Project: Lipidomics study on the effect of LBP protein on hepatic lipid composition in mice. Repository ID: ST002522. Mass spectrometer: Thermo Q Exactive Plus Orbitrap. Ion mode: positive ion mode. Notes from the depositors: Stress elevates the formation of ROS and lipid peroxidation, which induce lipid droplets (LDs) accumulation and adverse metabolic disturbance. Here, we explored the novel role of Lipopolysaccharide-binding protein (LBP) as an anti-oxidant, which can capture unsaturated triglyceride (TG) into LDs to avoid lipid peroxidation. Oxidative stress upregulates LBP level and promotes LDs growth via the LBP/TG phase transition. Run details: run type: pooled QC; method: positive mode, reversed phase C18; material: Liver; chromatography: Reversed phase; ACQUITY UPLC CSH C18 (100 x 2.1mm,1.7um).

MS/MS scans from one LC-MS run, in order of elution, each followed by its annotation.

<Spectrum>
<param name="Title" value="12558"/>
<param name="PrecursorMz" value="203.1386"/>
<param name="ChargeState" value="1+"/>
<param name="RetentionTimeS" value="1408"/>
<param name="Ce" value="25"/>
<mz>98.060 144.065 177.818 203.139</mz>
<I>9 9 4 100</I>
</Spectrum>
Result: Composition C9H19N2O3+; not identified further. Estimated probability 0.95.
Peak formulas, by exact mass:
  98.060 C5H8NO+
  144.065 C6H10NO3+ loss of C3H9N
  203.139 C9H19N2O3+ precursor

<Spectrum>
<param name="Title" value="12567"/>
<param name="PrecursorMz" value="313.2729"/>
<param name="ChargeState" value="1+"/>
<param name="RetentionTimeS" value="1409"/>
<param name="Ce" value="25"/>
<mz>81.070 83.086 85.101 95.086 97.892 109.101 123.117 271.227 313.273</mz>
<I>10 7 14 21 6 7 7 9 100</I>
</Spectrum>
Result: Composition C19H37O3+; not identified further. Estimated probability 1.00.
Peak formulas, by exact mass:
  81.070 C6H9+
  83.086 C6H11+
  85.101 C6H13+
  95.086 C7H11+
  109.101 C8H13+
  123.117 C9H15+
  271.227 C16H31O3+ loss of C3H6
  313.273 C19H37O3+ precursor

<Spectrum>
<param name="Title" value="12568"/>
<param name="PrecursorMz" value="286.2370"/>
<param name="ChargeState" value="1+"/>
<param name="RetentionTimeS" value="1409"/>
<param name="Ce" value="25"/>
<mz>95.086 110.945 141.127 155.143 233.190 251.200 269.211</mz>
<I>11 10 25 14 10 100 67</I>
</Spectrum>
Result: Likely formula C16H28O3 ([M+NH4]+, ion C16H32NO3+). Estimated probability 0.84.
Peak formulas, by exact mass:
  95.086 C7H11+
  141.127 C9H17O+
  155.143 C10H19O+
  233.190 C16H25O+ loss of 2 H2O + NH3
  251.200 C16H27O2+ loss of H2O + NH3
  269.211 C16H29O3+ loss of NH3

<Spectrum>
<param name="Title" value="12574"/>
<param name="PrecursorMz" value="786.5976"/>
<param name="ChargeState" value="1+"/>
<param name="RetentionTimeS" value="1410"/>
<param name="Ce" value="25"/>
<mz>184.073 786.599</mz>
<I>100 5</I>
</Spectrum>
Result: Level 3: PC 36:2 | C44H84NO8P | [M+H]+.
Peak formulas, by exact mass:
  184.073 C5H15NO4P+
  786.599 C44H85NO8P+ precursor

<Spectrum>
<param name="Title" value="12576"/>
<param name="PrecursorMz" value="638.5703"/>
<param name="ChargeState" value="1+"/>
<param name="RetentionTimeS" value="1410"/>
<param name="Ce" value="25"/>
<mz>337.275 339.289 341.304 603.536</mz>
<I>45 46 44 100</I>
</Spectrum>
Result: Likely formula C39H72O5 ([M+NH4]+, ion C39H76NO5+). Estimated probability 1.00.
Peak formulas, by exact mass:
  337.275 C21H37O3+
  339.289 C21H39O3+
  603.536 C39H71O4+ loss of H2O + NH3

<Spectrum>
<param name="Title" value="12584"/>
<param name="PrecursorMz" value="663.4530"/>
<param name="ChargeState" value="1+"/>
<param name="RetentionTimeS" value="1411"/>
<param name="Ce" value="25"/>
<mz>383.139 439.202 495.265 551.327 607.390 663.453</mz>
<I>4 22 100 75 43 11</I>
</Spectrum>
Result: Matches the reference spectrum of Tris(2,4-di-tert-butylphenyl)phosphate. Formula C42H63O4P, ion [M+H]+, structure CC(C)(C)c1ccc(OP(=O)(Oc2ccc(C(C)(C)C)cc2C(C)(C)C)Oc2ccc(C(C)(C)C)cc2C(C)(C)C)c(C(C)(C)C)c1.
Peak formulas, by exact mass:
  439.202 C26H32O4P+
  495.265 C30H40O4P+
  551.327 C34H48O4P+
  607.390 C38H56O4P+ loss of C4H8
  663.453 C42H64O4P+ precursor

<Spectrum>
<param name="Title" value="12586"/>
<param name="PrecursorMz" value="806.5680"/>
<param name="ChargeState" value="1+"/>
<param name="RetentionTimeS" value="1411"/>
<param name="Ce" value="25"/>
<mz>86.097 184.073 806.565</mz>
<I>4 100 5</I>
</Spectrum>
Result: phosphatidylcholine; PC 38:6; C46H80NO8P; [M+H]+. Sum composition; the individual chains are not resolved.
Peak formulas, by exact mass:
  86.097 C5H12N+
  184.073 C5H15NO4P+
  806.565 C46H81NO8P+ precursor

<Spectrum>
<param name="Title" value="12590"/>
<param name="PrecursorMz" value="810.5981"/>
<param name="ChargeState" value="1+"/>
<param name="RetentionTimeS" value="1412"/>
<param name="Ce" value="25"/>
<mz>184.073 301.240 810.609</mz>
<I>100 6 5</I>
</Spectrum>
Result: [M+H]+ of PC 38:4, C46H84NO8P (rule-based lipid annotation).
Peak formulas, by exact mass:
  184.073 C5H15NO4P+
  810.609 C46H85NO8P+ precursor

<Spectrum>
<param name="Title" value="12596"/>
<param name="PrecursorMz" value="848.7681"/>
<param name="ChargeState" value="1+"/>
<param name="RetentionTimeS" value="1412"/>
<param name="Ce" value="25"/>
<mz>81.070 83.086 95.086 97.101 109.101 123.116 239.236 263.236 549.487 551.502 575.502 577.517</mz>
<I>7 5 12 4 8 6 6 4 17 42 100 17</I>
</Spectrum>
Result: Lipid: TG 50:2 (C53H98O6, [M+NH4]+).
Peak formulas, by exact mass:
  81.070 C6H9+
  83.086 C6H11+
  95.086 C7H11+
  97.101 C7H13+
  109.101 C8H13+
  123.116 C9H15+
  263.236 C18H31O+
  549.487 C35H65O4+
  551.502 C35H67O4+
  575.502 C37H67O4+

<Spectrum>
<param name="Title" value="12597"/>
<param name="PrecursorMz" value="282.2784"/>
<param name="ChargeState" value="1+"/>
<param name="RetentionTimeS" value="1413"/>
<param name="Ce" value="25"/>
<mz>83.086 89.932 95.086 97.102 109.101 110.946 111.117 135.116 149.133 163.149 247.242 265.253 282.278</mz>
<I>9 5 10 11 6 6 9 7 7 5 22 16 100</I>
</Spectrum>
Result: Composition C18H36NO+; not identified further. Estimated probability 1.00.
Peak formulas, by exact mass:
  83.086 C6H11+
  95.086 C7H11+
  97.102 C7H13+
  109.101 C8H13+
  111.117 C8H15+
  135.116 C10H15+
  149.133 C11H17+
  247.242 C18H31+ loss of H2O + NH3
  265.253 C18H33O+ loss of NH3
  282.278 C18H36NO+ precursor

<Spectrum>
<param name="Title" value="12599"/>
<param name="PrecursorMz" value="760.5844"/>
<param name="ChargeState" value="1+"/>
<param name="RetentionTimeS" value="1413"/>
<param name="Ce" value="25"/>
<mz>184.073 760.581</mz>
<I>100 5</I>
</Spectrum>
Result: [M+H]+ of PC 34:1, C42H82NO8P (rule-based lipid annotation).
Peak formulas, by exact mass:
  184.073 C5H15NO4P+
  760.581 C42H83NO8P+ precursor

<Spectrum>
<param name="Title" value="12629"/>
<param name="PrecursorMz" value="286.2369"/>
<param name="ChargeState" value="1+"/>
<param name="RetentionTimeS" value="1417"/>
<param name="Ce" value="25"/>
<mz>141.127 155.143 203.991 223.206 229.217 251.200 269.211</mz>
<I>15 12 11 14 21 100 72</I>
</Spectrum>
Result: Likely formula C16H28O3 ([M+NH4]+, ion C16H32NO3+). Estimated probability 0.83.
Peak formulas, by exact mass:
  141.127 C9H17O+
  155.143 C10H19O+
  223.206 C15H27O+ loss of CH5NO2
  229.217 C14H29O2+ loss of C2H3NO
  251.200 C16H27O2+ loss of H2O + NH3
  269.211 C16H29O3+ loss of NH3

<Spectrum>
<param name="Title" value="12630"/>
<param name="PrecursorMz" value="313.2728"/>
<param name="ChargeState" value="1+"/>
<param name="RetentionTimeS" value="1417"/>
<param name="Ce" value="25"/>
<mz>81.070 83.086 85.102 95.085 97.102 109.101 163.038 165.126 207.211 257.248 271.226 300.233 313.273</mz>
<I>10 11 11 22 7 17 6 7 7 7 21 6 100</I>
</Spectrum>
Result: Composition C19H37O3+; not identified further. Possibly formed in the source. Estimated probability 1.00.
Peak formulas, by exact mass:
  81.070 C6H9+
  83.086 C6H11+
  85.102 C6H13+
  95.085 C7H11+
  97.102 C7H13+
  109.101 C8H13+
  207.211 C15H27+
  257.248 C16H33O2+ loss of C3H4O
  271.226 C16H31O3+ loss of C3H6
  313.273 C19H37O3+ precursor

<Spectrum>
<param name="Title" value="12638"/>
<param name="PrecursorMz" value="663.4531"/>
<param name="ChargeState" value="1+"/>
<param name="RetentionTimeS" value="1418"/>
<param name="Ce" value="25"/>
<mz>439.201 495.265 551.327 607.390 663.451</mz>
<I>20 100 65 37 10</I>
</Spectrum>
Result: Neutral formula C42H63O4P ([M+H]+); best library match Tris(2,4-di-tert-butylphenyl)phosphate, SMILES CC(C)(C)c1ccc(OP(=O)(Oc2ccc(C(C)(C)C)cc2C(C)(C)C)Oc2ccc(C(C)(C)C)cc2C(C)(C)C)c(C(C)(C)C)c1.
Peak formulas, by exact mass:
  495.265 C30H40O4P+
  551.327 C34H48O4P+
  607.390 C38H56O4P+ loss of C4H8
  663.451 C42H64O4P+ precursor

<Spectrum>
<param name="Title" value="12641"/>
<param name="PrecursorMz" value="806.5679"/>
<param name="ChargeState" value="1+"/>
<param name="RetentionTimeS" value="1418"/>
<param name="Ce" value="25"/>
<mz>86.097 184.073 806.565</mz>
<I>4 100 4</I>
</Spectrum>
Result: phosphatidylcholine; PC 38:6; C46H80NO8P; [M+H]+.
Peak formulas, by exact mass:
  86.097 C5H12N+
  184.073 C5H15NO4P+
  806.565 C46H81NO8P+ precursor

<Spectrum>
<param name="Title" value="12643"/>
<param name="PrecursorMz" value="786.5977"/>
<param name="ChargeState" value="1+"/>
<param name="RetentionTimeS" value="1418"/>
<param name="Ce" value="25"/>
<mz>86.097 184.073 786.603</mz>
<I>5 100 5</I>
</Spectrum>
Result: Composition C44H85NO8P+; not identified further. Estimated probability 1.00.
Peak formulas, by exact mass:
  86.097 C5H12N+
  184.073 C5H15NO4P+
  786.603 C44H85NO8P+ precursor

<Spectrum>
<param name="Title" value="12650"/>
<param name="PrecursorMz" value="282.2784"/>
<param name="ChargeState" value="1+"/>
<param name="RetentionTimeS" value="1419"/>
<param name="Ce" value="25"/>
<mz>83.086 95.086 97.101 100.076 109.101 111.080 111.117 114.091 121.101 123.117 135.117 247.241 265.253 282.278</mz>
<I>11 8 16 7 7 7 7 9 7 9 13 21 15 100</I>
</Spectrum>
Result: Level 3: C18H35NO | [M+H]+ | FA 18:1 amide or isomer.
Peak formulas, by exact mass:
  83.086 C6H11+
  95.086 C7H11+
  97.101 C7H13+
  111.117 C8H15+
  114.091 C6H12NO+
  135.117 C10H15+
  247.241 C18H31+ loss of H2O + NH3
  265.253 C18H33O+ loss of NH3
  282.278 C18H36NO+ precursor

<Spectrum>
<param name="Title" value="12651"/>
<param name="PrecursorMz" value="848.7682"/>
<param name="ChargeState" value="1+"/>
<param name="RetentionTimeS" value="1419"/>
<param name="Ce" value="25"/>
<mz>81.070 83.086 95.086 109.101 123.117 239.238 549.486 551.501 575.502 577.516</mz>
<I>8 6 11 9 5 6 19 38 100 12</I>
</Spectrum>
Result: Lipid: TG 50:2 (C53H98O6, [M+NH4]+). Sum composition; the individual chains are not resolved.
Peak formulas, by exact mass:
  81.070 C6H9+
  83.086 C6H11+
  95.086 C7H11+
  109.101 C8H13+
  123.117 C9H15+
  239.238 C16H31O+
  575.502 C37H67O4+

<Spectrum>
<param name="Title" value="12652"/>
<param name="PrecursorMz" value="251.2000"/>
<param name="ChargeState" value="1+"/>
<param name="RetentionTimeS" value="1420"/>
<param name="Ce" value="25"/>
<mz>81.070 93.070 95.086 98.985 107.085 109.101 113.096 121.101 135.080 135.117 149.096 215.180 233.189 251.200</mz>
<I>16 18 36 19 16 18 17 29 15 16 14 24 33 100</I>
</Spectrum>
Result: Composition C16H27O2+; not identified further. Estimated probability 1.00.
Peak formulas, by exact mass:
  81.070 C6H9+
  93.070 C7H9+
  95.086 C7H11+
  107.085 C8H11+
  109.101 C8H13+
  113.096 C7H13O+
  121.101 C9H13+
  135.080 C9H11O+
  135.117 C10H15+
  149.096 C10H13O+
  215.180 C16H23+ loss of 2 H2O
  251.200 C16H27O2+ precursor

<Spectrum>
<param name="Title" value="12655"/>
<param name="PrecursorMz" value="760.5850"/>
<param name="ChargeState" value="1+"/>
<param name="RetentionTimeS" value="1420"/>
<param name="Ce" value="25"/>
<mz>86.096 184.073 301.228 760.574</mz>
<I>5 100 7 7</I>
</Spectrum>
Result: Level 3: PC 34:1 | C42H82NO8P | [M+H]+. Sum composition; the individual chains are not resolved.
Peak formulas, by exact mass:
  86.096 C5H12N+
  184.073 C5H15NO4P+
